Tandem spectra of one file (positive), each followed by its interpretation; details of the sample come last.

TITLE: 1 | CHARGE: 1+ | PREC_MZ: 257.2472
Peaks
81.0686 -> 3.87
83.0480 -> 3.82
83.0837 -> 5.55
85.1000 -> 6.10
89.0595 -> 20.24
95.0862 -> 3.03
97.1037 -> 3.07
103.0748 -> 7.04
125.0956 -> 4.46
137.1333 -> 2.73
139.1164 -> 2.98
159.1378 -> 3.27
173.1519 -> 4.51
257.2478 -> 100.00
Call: The ion is C16H33O2+. Likely class: Fatty Acyls. May be an in-source fragment. RT 10.1 min.
Annotated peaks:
- 81.0686 = C6H9+
- 83.0480 = C5H7O+
- 85.1000 = C6H13+
- 95.0862 = C7H11+
- 103.0748 = C5H11O2+
- 125.0956 = C8H13O+
- 137.1333 = C10H17+
- 159.1378 = C9H19O2+ (loss of C7H14)
- 173.1519 = C10H21O2+ (loss of C6H12)
- 257.2478 = C16H33O2+ precursor

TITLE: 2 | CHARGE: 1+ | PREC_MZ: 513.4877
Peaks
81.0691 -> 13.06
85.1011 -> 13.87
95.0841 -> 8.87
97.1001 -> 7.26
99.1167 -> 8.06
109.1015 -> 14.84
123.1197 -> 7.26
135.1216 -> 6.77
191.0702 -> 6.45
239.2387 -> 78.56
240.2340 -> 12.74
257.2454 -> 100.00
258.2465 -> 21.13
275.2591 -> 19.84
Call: The ion is C32H65O4+. RT 10.1 min.
Annotated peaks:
- 81.0691 = C6H9+
- 85.1011 = C6H13+
- 95.0841 = C7H11+
- 97.1001 = C7H13+
- 99.1167 = C7H15+
- 109.1015 = C8H13+
- 257.2454 = C16H33O2+
- 275.2591 = C16H35O3+

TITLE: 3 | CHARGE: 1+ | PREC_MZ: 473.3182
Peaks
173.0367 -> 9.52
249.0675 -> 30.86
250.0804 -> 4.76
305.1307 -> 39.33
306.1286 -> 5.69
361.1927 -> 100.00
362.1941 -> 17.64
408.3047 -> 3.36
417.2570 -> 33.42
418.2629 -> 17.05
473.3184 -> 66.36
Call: C29H46O3P+; most likely C29H45O3P as [M+H]+. No structure assigned. Likely class: Benzene and substituted derivatives. RT 11.6 min.
Possible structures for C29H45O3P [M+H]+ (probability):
- CC(C)(C)c1ccc(OP(C)(=O)Oc2ccc(C(C)(C)C)cc2C(C)(C)C)c(C(C)(C)C)c1, p=25%
- bis(2,4-ditert-butylphenyl) methyl phosphite, COP(Oc1ccc(C(C)(C)C)cc1C(C)(C)C)Oc1ccc(C(C)(C)C)cc1C(C)(C)C, p=14%
- Cc1cc(C(C)(C)C)c(OP(O)Oc2ccc(C(C)(C)C)cc2C(C)(C)C)c(C(C)(C)C)c1, p=11%
- not listed, p=50%
Annotated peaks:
- 305.1307 = C17H22O3P+
- 361.1927 = C21H30O3P+
- 417.2570 = C25H38O3P+ (loss of C4H8)
- 473.3184 = C29H46O3P+ precursor

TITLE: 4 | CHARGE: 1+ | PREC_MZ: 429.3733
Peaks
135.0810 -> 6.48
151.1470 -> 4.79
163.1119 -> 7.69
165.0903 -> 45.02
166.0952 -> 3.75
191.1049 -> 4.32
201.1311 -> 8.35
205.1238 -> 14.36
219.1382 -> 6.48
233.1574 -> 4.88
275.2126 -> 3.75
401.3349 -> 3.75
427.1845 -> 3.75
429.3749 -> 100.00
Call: The ion is C29H49O2+. RT 12.6 min.
Annotated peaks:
- 135.0810 = C9H11O+
- 151.1470 = C11H19+
- 163.1119 = C11H15O+
- 165.0903 = C10H13O2+
- 191.1049 = C12H15O2+
- 219.1382 = C14H19O2+
- 429.3749 = C29H49O2+ precursor

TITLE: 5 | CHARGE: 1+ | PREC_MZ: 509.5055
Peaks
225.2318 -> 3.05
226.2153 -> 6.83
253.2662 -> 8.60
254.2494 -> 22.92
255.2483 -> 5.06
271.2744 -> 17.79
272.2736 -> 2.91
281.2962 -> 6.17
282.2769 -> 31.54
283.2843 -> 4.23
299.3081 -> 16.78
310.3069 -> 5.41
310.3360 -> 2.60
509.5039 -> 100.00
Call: C32H65N2O2+; most likely C32H64N2O2 as [M+H]+. No structure assigned. Likely class: Fatty Acyls. RT 13.3 min.
Possible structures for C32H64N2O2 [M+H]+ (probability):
- N-[2-(tetradecanoylamino)ethyl]hexadecanamide, CCCCCCCCCCCCCCCC(=O)NCCNC(=O)CCCCCCCCCCCCC, p=50%
- not listed, p=50%
Annotated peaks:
- 225.2318 = C14H29N2+
- 226.2153 = C14H28NO+
- 271.2744 = C16H35N2O+
- 281.2962 = C18H37N2+
- 282.2769 = C18H36NO+
- 310.3069 = C20H40NO+
- 509.5039 = C32H65N2O2+ precursor

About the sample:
Species named by the depositors: Citrus sinensis
Acquired on: maXis 4G
Preparation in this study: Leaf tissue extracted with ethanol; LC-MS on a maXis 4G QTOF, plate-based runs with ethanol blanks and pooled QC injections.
Extract: ethanol
Material: leaf
Study: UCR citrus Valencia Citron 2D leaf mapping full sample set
